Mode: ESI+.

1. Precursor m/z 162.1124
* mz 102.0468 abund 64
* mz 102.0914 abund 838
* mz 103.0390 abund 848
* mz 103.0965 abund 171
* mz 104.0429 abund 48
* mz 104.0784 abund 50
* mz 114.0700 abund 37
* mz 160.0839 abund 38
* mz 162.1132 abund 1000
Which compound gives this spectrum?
The ion is C7H16NO3+. Eluted at 0.3 min.
Peaks: 102.0914 = C5H12NO+; 103.0390 = C4H7O3+; 162.1132 = C7H16NO3+ precursor

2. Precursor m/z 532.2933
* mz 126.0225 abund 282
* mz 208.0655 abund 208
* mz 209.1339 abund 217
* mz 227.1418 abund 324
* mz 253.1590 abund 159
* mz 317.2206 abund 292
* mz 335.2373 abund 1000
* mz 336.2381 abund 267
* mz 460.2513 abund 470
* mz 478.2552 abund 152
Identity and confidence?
Ion C26H46NO8S+, likely [M+H]+ of C26H45NO8S; structure open. Eluted at 3.5 min.
Peaks: 126.0225 = C2H8NO3S+; 208.0655 = C7H14NO4S+; 227.1418 = C16H19O+; 460.2513 = C26H38NO4S+
Chance of each structure for C26H45NO8S [M+H]+: 0.04 CC(CCC(=O)NCCS(=O)(=O)O)C1CCC2(O)C3C(O)CC4CC(O)CC(O)C4(C)C3CCC12C; 0.03 CC(CCC(=O)NCCS(=O)(=O)O)C1CCC2C3C(O)C(O)C4CC(O)CCC4(C)C3CC(O)C12C (in silico); 0.03 CC(CCC(=O)NCCS(=O)(=O)O)C1CCC2C3C(O)CC4CC(O)CC(O)C4(C)C3CC(O)C12C (in silico); 0.90 not listed

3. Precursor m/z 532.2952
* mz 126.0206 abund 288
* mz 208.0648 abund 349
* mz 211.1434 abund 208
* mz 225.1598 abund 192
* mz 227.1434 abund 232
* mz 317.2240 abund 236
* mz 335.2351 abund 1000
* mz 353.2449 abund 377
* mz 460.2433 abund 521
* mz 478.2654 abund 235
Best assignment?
Ion C26H46NO8S+, likely [M+H]+ of C26H45NO8S; structure open. Likely class: Steroids and steroid derivatives. Eluted at 3.8 min.
Peaks: 126.0206 = C2H8NO3S+; 208.0648 = C7H14NO4S+; 227.1434 = C16H19O+; 317.2240 = C24H29+; 335.2351 = C24H31O+; 353.2449 = C24H33O2+; 478.2654 = C26H40NO5S+

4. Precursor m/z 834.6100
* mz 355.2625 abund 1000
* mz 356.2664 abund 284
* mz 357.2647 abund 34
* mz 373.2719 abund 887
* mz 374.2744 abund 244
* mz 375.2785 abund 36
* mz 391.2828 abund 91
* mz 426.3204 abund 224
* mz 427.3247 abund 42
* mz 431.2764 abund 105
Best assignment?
The ion is C48H84NO10+. Eluted at 5.0 min.
Peaks: 355.2625 = C24H35O2+; 373.2719 = C24H37O3+; 391.2828 = C24H39O4+; 426.3204 = C24H44NO5+

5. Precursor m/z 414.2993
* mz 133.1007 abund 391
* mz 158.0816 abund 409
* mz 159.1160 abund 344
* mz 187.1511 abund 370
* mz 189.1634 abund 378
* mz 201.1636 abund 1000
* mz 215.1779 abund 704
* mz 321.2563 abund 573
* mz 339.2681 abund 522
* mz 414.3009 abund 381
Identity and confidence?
The ion is C26H40NO3+. Eluted at 5.0 min.
Peaks: 133.1007 = C10H13+; 158.0816 = C7H12NO3+; 159.1160 = C12H15+; 189.1634 = C14H21+; 201.1636 = C15H21+; 215.1779 = C16H23+; 321.2563 = C24H33+; 339.2681 = C24H35O+; 414.3009 = C26H40NO3+ precursor

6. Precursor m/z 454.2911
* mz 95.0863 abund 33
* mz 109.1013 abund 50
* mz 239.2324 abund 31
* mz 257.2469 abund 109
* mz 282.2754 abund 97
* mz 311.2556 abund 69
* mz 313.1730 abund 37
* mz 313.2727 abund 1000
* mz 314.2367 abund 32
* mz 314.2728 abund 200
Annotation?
LPE 16:0, C21H44NO7P, [M+H]+; lysophosphatidylethanolamine by its class-specific fragments. Eluted at 5.8 min.
Peaks: 109.1013 = C8H13+; 257.2469 = C16H33O2+; 311.2556 = C19H35O3+; 313.2727 = C19H37O3+

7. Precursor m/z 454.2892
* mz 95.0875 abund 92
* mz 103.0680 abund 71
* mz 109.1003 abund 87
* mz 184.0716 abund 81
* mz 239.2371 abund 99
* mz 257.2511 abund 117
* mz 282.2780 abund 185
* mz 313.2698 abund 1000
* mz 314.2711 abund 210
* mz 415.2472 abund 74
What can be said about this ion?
The ion is C21H45NO7P+. Likely class: Glycerophospholipids. Eluted at 5.8 min.
Peaks: 109.1003 = C8H13+; 184.0716 = C5H15NO4P+; 239.2371 = C16H31O+; 282.2780 = C18H36NO+; 313.2698 = C19H37O3+

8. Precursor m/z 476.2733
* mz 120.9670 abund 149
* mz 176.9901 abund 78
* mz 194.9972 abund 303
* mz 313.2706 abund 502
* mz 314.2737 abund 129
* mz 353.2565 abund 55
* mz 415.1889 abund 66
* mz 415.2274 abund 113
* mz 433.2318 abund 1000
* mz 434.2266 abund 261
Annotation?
C21H44NO7P, [M+Na]+: LPE 16:0 or an isomer (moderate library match). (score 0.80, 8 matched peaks). Eluted at 5.9 min.
Peaks: 120.9670 = C2H2O4P+; 313.2706 = C19H37O3+; 433.2318 = C19H39NaO7P+

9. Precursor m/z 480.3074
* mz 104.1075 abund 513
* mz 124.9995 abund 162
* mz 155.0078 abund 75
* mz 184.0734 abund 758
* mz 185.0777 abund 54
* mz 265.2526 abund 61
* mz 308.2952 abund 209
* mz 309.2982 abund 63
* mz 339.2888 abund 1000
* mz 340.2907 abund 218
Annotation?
The ion is C23H47NO7P+. Eluted at 6.0 min.
Peaks: 104.1075 = C5H14NO+; 124.9995 = C2H6O4P+; 184.0734 = C5H15NO4P+; 265.2526 = C18H33O+; 308.2952 = C20H38NO+; 339.2888 = C21H39O3+

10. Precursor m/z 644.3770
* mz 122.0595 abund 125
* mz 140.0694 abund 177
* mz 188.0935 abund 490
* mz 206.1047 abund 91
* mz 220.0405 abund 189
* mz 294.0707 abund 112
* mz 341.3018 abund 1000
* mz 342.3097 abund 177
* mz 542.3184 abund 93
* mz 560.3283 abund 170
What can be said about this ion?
Ion C29H59NO12P+, likely [M+H]+ of C29H58NO12P; structure open. Eluted at 6.2 min.
Peaks: 122.0595 = C7H8NO+; 140.0694 = C7H10NO2+; 188.0935 = C8H14NO4+; 341.3018 = C21H41O3+; 560.3283 = C28H51NO8P+
Chance of each structure for C29H58NO12P [M+H]+: 0.32 CCCCCCCCCCCCCCCCCC(=O)OCC(O)COP(=O)(O)OCCNCC1(O)OCC(O)C(O)C1O; 0.17 CCCCCCCCCCCCCCCCCC(=O)OC(CO)COP(=O)(O)OCCNCC1(O)OCC(O)C(O)C1O; 0.51 not listed

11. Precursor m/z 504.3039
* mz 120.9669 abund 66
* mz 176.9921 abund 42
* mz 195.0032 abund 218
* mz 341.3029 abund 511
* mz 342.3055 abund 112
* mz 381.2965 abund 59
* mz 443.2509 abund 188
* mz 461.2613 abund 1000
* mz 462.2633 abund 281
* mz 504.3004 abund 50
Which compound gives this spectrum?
Lipid LPE 18:0 (C23H48NO7P, [M+Na]+), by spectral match. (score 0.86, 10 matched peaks). Eluted at 6.4 min.
Peaks: 120.9669 = C2H2O4P+; 176.9921 = C3H7NaO5P+; 341.3029 = C21H41O3+; 381.2965 = C21H42NaO4+; 443.2509 = C21H41NaO6P+; 461.2613 = C21H43NaO7P+; 504.3004 = C23H48NNaO7P+ precursor

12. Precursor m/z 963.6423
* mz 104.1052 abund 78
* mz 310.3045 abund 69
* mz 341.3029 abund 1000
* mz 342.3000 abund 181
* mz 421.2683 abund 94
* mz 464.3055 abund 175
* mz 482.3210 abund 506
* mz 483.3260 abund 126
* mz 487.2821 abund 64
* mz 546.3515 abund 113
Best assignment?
The ion is C46H97N2O14P2+. Eluted at 6.4 min.
Peaks: 104.1052 = C5H14NO+; 341.3029 = C21H41O3+; 342.3000 = C20H40NO3+

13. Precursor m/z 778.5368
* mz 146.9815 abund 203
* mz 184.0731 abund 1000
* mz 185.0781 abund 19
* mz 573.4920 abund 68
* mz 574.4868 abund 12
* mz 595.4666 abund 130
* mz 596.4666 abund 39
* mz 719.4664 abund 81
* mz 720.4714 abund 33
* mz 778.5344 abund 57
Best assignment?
[M+H]+ of PC 36:6, C44H76NO8P. Eluted at 6.6 min.
Peaks: 184.0731 = C5H15NO4P+; 573.4920 = C37H65O4+; 719.4664 = C41H68O8P+; 778.5344 = C44H77NO8P+ precursor

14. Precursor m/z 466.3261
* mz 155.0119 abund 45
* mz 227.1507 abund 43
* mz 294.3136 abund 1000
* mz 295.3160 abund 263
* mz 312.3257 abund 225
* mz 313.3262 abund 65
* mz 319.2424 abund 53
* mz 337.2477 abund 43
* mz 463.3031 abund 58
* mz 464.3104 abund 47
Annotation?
Ion C23H49NO6P+, likely [M+H]+ of C23H48NO6P; structure open. Likely class: Glycerophospholipids. Eluted at 6.6 min.
Peaks: 294.3136 = C20H40N+; 312.3257 = C20H42NO+; 337.2477 = C17H38O4P+
Chance of each structure for C23H48NO6P [M+H]+: 0.09 CCCCCCCCC=CCCCCCCCCNCCOP(=O)(O)OCC(O)CO (in silico); 0.91 not listed

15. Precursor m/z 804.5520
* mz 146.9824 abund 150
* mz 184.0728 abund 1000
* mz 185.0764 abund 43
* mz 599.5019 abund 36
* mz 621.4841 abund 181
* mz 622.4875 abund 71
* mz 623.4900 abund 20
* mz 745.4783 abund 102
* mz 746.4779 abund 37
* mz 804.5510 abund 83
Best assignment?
[M+H]+ of PC 38:7, C46H78NO8P. Eluted at 7.2 min.
Peaks: 146.9824 = C4H4O4P+; 184.0728 = C5H15NO4P+; 745.4783 = C43H70O8P+; 804.5510 = C46H79NO8P+ precursor

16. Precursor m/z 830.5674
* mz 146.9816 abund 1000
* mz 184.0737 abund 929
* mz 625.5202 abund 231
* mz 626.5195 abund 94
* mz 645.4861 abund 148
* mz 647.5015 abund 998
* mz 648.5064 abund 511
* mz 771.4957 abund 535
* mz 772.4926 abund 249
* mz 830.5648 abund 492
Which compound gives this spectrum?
The ion is C46H82NNaO8P+. Likely class: Glycerophospholipids. Eluted at 7.9 min.
Peaks: 146.9816 = C2H5NaO4P+; 771.4957 = C43H73NaO8P+; 772.4926 = C42H72NNaO8P+; 830.5648 = C46H82NNaO8P+ precursor

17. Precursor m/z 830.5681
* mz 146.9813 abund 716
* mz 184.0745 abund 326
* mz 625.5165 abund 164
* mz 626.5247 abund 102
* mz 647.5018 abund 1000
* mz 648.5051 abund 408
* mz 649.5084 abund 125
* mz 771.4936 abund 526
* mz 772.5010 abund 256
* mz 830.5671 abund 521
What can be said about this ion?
[M+Na]+ of PC 38:5, C46H82NO8P. Eluted at 8.0 min.
Peaks: 146.9813 = C2H5NaO4P+; 771.4936 = C43H73NaO8P+; 830.5671 = C46H82NNaO8P+ precursor

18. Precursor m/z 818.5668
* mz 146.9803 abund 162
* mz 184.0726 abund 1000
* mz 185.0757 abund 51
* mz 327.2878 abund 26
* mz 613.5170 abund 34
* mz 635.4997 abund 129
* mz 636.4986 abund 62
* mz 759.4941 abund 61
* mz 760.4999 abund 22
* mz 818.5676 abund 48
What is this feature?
The ion is C45H82NNaO8P+. Likely class: Glycerophospholipids. Eluted at 8.1 min.
Peaks: 146.9803 = C2H5NaO4P+; 759.4941 = C42H73NaO8P+; 818.5676 = C45H82NNaO8P+ precursor

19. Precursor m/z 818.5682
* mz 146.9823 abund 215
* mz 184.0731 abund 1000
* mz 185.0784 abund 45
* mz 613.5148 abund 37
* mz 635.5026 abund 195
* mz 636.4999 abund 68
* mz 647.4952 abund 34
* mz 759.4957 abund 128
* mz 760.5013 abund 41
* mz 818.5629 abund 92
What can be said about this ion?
The ion is C45H82NNaO8P+. Likely class: Glycerophospholipids. Eluted at 8.2 min.
Peaks: 759.4957 = C42H73NaO8P+; 818.5629 = C45H82NNaO8P+ precursor

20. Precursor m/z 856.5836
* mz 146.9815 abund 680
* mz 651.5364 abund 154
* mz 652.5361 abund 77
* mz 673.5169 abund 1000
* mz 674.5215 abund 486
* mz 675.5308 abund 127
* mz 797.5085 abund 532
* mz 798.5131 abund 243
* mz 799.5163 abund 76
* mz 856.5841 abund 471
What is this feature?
Ion C48H84NNaO8P+, likely [M+Na]+ of C48H84NO8P; structure open. Likely class: Glycerophospholipids. Eluted at 8.5 min.
Peaks: 146.9815 = C2H5NaO4P+; 797.5085 = C45H75NaO8P+; 856.5841 = C48H84NNaO8P+ precursor

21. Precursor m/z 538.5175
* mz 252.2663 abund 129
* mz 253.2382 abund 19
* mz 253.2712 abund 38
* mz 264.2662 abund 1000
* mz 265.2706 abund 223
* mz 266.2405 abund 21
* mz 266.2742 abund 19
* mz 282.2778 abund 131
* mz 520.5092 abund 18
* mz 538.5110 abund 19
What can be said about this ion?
ceramide; Cer 18:1;O2/16:0; C34H67NO3; [M+H]+. Eluted at 9.4 min.
Peaks: 252.2663 = C17H34N+; 264.2662 = C18H34N+; 282.2778 = C18H36NO+

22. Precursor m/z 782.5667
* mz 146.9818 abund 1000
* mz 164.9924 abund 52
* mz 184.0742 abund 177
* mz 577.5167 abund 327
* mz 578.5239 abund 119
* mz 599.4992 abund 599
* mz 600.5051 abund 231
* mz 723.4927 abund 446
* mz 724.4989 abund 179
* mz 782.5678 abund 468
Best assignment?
The ion is C42H82NNaO8P+. Eluted at 9.8 min.
Peaks: 146.9818 = C2H5NaO4P+; 164.9924 = C2H7NaO5P+; 723.4927 = C39H73NaO8P+; 782.5678 = C42H82NNaO8P+ precursor

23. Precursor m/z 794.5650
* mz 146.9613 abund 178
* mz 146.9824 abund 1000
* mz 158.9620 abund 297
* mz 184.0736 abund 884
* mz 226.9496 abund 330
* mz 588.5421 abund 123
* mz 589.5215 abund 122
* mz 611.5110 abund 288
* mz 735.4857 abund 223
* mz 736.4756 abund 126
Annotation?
Tentative composition C43H82NNaO8P+. Eluted at 9.9 min.
Peaks: 735.4857 = C40H73NaO8P+

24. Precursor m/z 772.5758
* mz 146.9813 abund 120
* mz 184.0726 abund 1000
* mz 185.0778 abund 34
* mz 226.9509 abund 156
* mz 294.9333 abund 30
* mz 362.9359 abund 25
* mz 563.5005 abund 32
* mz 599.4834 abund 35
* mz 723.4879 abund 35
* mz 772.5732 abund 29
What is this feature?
Ion C43H83NO8P+, likely [M+H]+ of C43H82NO8P; structure open. Eluted at 10.2 min.
Peaks: 184.0726 = C5H15NO4P+

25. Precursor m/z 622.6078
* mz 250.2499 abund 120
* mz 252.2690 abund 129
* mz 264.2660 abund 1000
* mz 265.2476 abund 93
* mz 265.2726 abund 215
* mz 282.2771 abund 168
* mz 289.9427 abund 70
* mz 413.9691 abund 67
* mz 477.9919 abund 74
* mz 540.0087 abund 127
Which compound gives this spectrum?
Level 3: Cer 18:1;O2/22:0 | C40H79NO3 | [M+H]+. Eluted at 11.6 min.
Peaks: 250.2499 = C17H32N+; 252.2690 = C17H34N+; 264.2660 = C18H34N+; 282.2771 = C18H36NO+

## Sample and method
Source given for the study: animalia
MS platform: maXis
Preparation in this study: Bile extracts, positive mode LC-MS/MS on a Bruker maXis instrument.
Method: positive mode LC-MS/MS, maXis
Material: bile
Dataset: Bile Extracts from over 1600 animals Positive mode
